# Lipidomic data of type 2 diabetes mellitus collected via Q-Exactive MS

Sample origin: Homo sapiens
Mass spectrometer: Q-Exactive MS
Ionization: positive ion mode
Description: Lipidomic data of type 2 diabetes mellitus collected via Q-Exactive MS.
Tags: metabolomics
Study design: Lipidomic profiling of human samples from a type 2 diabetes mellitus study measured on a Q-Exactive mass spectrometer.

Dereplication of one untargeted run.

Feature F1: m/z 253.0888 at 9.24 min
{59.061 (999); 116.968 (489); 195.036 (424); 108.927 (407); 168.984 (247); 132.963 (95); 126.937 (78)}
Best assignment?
Unassigned.

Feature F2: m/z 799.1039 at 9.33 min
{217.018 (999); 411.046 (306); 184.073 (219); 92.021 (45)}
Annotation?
No annotation.

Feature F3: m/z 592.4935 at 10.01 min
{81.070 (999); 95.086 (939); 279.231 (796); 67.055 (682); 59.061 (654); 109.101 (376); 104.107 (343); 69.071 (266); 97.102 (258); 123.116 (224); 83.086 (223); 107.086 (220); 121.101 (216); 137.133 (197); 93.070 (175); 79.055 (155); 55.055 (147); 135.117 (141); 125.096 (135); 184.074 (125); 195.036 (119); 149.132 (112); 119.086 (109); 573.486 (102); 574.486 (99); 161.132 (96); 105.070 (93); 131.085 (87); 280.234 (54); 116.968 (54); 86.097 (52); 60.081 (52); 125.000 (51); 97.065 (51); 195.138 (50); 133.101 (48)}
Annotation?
Composition C36H66NO5+; not identified further. Estimated probability 0.93.
Assigned peaks: 55.055 C4H7+ | 67.055 C5H7+ | 69.071 C5H9+ | 79.055 C6H7+ | 81.070 C6H9+ | 83.086 C6H11+ | 93.070 C7H9+ | 95.086 C7H11+ | 97.065 C6H9O+ | 97.102 C7H13+ | 105.070 C8H9+ | 107.086 C8H11+ | 109.101 C8H13+ | 119.086 C9H11+ | 121.101 C9H13+ | 123.116 C9H15+ | 125.096 C8H13O+ | 131.085 C10H11+ | 133.101 C10H13+ | 135.117 C10H15+ | 137.133 C10H17+ | 149.132 C11H17+ | 161.132 C12H17+ | 184.074 C9H12O4+• | 195.138 C12H19O2+ | 574.486 C36H64NO4+ loss of H2O

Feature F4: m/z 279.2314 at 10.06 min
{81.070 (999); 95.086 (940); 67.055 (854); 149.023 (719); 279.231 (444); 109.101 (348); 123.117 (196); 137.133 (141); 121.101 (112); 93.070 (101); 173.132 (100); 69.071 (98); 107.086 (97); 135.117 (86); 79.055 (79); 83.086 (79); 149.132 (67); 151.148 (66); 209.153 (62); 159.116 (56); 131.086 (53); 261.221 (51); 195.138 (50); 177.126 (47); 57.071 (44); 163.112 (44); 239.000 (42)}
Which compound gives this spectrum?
Composition C18H31O2+; not identified further. Estimated probability 1.00. May be an in-source fragment of F3.
Assigned peaks: 57.071 C4H9+ | 67.055 C5H7+ | 69.071 C5H9+ | 79.055 C6H7+ | 81.070 C6H9+ | 83.086 C6H11+ | 93.070 C7H9+ | 95.086 C7H11+ | 107.086 C8H11+ | 109.101 C8H13+ | 121.101 C9H13+ | 123.117 C9H15+ | 131.086 C10H11+ | 135.117 C10H15+ | 137.133 C10H17+ | 149.132 C11H17+ | 151.148 C11H19+ | 163.112 C11H15O+ | 195.138 C12H19O2+ loss of C6H12 | 261.221 C18H29O+ loss of H2O | 279.231 C18H31O2+ precursor

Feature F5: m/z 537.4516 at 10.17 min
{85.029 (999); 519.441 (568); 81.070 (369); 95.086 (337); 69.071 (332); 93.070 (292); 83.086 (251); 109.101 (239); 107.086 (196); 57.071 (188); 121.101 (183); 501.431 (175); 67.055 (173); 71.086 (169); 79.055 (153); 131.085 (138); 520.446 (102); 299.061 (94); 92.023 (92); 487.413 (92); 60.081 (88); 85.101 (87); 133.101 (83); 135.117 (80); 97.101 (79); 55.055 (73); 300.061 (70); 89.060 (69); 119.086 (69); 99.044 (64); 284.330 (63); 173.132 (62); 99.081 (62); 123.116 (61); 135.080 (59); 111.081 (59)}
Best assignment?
Best ion formula, uncertain: C33H61O5+. Estimated probability 0.53.
Assigned peaks: 55.055 C4H7+ | 57.071 C4H9+ | 67.055 C5H7+ | 69.071 C5H9+ | 71.086 C5H11+ | 79.055 C6H7+ | 81.070 C6H9+ | 83.086 C6H11+ | 85.029 C4H5O2+ | 85.101 C6H13+ | 93.070 C7H9+ | 95.086 C7H11+ | 97.101 C7H13+ | 99.044 C5H7O2+ | 99.081 C6H11O+ | 107.086 C8H11+ | 109.101 C8H13+ | 111.081 C7H11O+ | 119.086 C9H11+ | 121.101 C9H13+ | 123.116 C9H15+ | 131.085 C10H11+ | 133.101 C10H13+ | 135.117 C10H15+ | 173.132 C13H17+ | 501.431 C33H57O3+ loss of 2 H2O | 519.441 C33H59O4+ loss of H2O

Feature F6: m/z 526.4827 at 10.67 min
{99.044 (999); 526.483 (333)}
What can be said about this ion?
Formula only (level 4): ion C32H64NO4+; adduct uncertain.
Assigned peaks: 99.044 C5H7O2+ | 526.483 C32H64NO4+ precursor

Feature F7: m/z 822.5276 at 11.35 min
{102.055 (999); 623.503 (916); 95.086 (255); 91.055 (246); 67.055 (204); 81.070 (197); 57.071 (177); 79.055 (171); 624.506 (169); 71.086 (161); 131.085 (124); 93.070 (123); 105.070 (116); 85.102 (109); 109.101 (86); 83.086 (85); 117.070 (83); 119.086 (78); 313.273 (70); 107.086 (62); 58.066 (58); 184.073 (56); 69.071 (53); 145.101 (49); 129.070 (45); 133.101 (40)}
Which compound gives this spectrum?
Likely formula C45H76NO10P ([M+H]+, ion C45H77NO10P+). Class: Glycerophospholipids. Estimated probability 0.92.
Assigned peaks: 57.071 C4H9+ | 58.066 C3H8N+ | 67.055 C5H7+ | 69.071 C5H9+ | 71.086 C5H11+ | 79.055 C6H7+ | 81.070 C6H9+ | 83.086 C6H11+ | 85.102 C6H13+ | 91.055 C7H7+ | 93.070 C7H9+ | 95.086 C7H11+ | 102.055 C4H8NO2+ | 105.070 C8H9+ | 107.086 C8H11+ | 109.101 C8H13+ | 117.070 C9H9+ | 119.086 C9H11+ | 129.070 C10H9+ | 131.085 C10H11+ | 133.101 C10H13+ | 145.101 C11H13+ | 184.073 C5H15NO4P+
Chance of each structure for C45H76NO10P [M+H]+: 15% CCC=CCC=CCC=CCC=CCC=CCC=CCCC(=O)OC(COC(=O)CCCCCCCCCCCCCCC)COP(=O)(O)OCCNCC(=O)O (in silico) | 3% CCC=CCC=CCC=CCC=CCC=CCC=CCCC(=O)OC(COC(=O)CCCCCCCCCCCCCCC)COP(=O)(O)OCCN(C)C(=O)O (in silico) | 82% something else

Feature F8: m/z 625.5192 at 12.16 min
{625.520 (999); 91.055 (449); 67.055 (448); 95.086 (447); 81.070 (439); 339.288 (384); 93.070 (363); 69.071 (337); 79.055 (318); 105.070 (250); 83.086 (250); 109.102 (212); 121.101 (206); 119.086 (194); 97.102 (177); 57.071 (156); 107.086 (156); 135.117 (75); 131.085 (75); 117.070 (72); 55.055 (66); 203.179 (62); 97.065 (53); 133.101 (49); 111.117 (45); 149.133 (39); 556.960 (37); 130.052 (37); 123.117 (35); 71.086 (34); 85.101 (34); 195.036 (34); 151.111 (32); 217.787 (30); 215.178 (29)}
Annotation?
Composition C41H69O4+; not identified further. Estimated probability 0.99.
Assigned peaks: 55.055 C4H7+ | 57.071 C4H9+ | 67.055 C5H7+ | 69.071 C5H9+ | 71.086 C5H11+ | 79.055 C6H7+ | 81.070 C6H9+ | 83.086 C6H11+ | 85.101 C6H13+ | 91.055 C7H7+ | 93.070 C7H9+ | 95.086 C7H11+ | 97.065 C6H9O+ | 97.102 C7H13+ | 105.070 C8H9+ | 107.086 C8H11+ | 109.102 C8H13+ | 111.117 C8H15+ | 117.070 C9H9+ | 119.086 C9H11+ | 121.101 C9H13+ | 123.117 C9H15+ | 131.085 C10H11+ | 133.101 C10H13+ | 135.117 C10H15+ | 149.133 C11H17+ | 151.111 C10H15O+ | 203.179 C15H23+ | 625.520 C41H69O4+ precursor

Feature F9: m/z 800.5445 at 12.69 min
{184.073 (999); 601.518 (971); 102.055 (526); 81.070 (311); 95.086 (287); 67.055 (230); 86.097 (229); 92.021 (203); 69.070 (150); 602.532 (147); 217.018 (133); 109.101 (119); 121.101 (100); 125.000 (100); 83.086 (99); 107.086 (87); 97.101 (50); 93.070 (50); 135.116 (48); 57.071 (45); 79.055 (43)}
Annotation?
Likely formula C43H78NO10P ([M+H]+, ion C43H79NO10P+). Estimated probability 0.93.
Assigned peaks: 57.071 C4H9+ | 67.055 C5H7+ | 69.070 C5H9+ | 79.055 C6H7+ | 81.070 C6H9+ | 83.086 C6H11+ | 86.097 C5H12N+ | 93.070 C7H9+ | 95.086 C7H11+ | 97.101 C7H13+ | 102.055 C4H8NO2+ | 107.086 C8H11+ | 109.101 C8H13+ | 121.101 C9H13+ | 125.000 C2H6O4P+ | 135.116 C10H15+ | 184.073 C5H15NO4P+ | 602.532 C42H68NO+
Chance of each structure for C43H78NO10P [M+H]+: 17% CCCCCC=CCC=CCCCCCCCC(=O)OC(COC(=O)CCCCCCCC=CCCCCCCCC)COP(=O)(O)OCCNCC(=O)O (in silico) | 83% something else

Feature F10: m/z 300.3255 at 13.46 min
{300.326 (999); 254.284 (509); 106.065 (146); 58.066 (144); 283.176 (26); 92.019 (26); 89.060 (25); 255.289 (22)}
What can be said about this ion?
Composition C19H42NO+; not identified further. Estimated probability 0.97.
Assigned peaks: 58.066 C3H8N+ | 254.284 C17H36N+ loss of C2H6O | 300.326 C19H42NO+ precursor

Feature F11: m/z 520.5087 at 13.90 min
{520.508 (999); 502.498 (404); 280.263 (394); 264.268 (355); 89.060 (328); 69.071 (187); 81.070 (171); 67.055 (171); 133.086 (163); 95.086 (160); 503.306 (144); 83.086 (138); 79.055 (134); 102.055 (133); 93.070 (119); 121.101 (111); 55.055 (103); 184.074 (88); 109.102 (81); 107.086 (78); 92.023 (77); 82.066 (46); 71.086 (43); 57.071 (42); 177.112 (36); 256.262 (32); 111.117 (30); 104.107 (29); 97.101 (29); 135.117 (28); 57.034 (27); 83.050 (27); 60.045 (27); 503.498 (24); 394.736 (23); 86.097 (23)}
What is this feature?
Composition C34H66NO2+; not identified further. Estimated probability 1.00.
Assigned peaks: 55.055 C4H7+ | 57.034 C3H5O+ | 57.071 C4H9+ | 60.045 C2H6NO+ | 67.055 C5H7+ | 69.071 C5H9+ | 71.086 C5H11+ | 79.055 C6H7+ | 81.070 C6H9+ | 82.066 C5H8N+ | 83.050 C5H7O+ | 83.086 C6H11+ | 86.097 C5H12N+ | 93.070 C7H9+ | 95.086 C7H11+ | 97.101 C7H13+ | 102.055 C4H8NO2+ | 104.107 C5H14NO+ | 107.086 C8H11+ | 109.102 C8H13+ | 111.117 C8H15+ | 121.101 C9H13+ | 135.117 C10H15+ | 502.498 C34H64NO+ loss of H2O | 520.508 C34H66NO2+ precursor

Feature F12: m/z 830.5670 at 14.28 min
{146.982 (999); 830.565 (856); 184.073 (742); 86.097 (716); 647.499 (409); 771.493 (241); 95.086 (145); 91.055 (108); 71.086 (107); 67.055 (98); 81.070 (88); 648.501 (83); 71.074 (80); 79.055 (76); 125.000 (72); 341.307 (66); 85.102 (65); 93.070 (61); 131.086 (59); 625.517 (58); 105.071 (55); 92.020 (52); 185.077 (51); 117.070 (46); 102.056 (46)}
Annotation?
Likely formula C46H82NO8P ([M+Na]+, ion C46H82NNaO8P+). Class: Glycerophospholipids. Estimated probability 0.92.
Assigned peaks: 67.055 C5H7+ | 71.086 C5H11+ | 79.055 C6H7+ | 81.070 C6H9+ | 85.102 C6H13+ | 86.097 C5H12N+ | 91.055 C7H7+ | 93.070 C7H9+ | 95.086 C7H11+ | 102.056 C4H8NO2+ | 105.071 C8H9+ | 117.070 C9H9+ | 131.086 C10H11+ | 146.982 C2H5NaO4P+ | 341.307 C21H41O3+ | 647.499 C34H73NaO7P+ | 830.565 C46H82NNaO8P+ precursor

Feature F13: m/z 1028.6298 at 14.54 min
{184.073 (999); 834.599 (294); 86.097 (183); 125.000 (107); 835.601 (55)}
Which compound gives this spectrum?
No annotation.

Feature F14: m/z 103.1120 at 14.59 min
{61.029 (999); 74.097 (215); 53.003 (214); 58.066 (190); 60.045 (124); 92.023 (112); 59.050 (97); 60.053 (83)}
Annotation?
No confident match or formula.

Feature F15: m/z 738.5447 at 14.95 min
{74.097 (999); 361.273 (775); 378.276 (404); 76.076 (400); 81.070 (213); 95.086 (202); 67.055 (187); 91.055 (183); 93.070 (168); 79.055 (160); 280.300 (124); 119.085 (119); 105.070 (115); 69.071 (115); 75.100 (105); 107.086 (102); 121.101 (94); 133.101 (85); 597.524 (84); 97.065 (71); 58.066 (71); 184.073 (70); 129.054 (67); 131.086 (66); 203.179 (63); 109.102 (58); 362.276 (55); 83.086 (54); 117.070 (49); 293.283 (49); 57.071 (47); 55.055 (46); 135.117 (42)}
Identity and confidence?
Composition C42H77NO7P+; not identified further. Estimated probability 0.98.
Assigned peaks: 55.055 C4H7+ | 57.071 C4H9+ | 58.066 C3H8N+ | 67.055 C5H7+ | 69.071 C5H9+ | 74.097 C4H12N+ | 76.076 C3H10NO+ | 79.055 C6H7+ | 81.070 C6H9+ | 83.086 C6H11+ | 91.055 C7H7+ | 93.070 C7H9+ | 95.086 C7H11+ | 97.065 C6H9O+ | 105.070 C8H9+ | 107.086 C8H11+ | 109.102 C8H13+ | 117.070 C9H9+ | 119.085 C9H11+ | 121.101 C9H13+ | 129.054 C6H9O3+ | 131.086 C10H11+ | 133.101 C10H13+ | 135.117 C10H15+ | 280.300 C19H38N+

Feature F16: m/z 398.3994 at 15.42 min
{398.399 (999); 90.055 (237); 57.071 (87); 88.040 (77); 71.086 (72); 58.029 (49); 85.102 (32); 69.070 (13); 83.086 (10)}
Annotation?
Likely formula C25H51NO2 ([M+H]+, ion C25H52NO2+). Estimated probability 0.94.
Assigned peaks: 57.071 C4H9+ | 58.029 C2H4NO+ | 69.070 C5H9+ | 71.086 C5H11+ | 83.086 C6H11+ | 85.102 C6H13+ | 88.040 C3H6NO2+ | 90.055 C3H8NO2+ | 398.399 C25H52NO2+ precursor

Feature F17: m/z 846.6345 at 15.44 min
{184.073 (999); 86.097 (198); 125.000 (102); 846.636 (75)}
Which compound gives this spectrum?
Composition C48H90NNaO7P+; not identified further. This ion alone may not settle the call. Estimated probability 0.93.
Assigned peaks: 86.097 C5H12N+ | 846.636 C48H90NNaO7P+ precursor

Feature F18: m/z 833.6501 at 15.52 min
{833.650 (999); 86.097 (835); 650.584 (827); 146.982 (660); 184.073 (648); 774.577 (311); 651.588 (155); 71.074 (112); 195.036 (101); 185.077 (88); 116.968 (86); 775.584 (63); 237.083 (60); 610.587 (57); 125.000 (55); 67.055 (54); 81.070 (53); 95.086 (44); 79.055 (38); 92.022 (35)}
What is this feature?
Likely formula C47H91N2O6P ([M+Na]+, ion C47H91N2NaO6P+). Estimated probability 0.99.
Assigned peaks: 67.055 C5H7+ | 79.055 C6H7+ | 81.070 C6H9+ | 86.097 C5H12N+ | 95.086 C7H11+ | 146.982 C2H5NaO4P+ | 774.577 C44H82NNaO6P+ loss of C3H9N | 833.650 C47H91N2NaO6P+ precursor
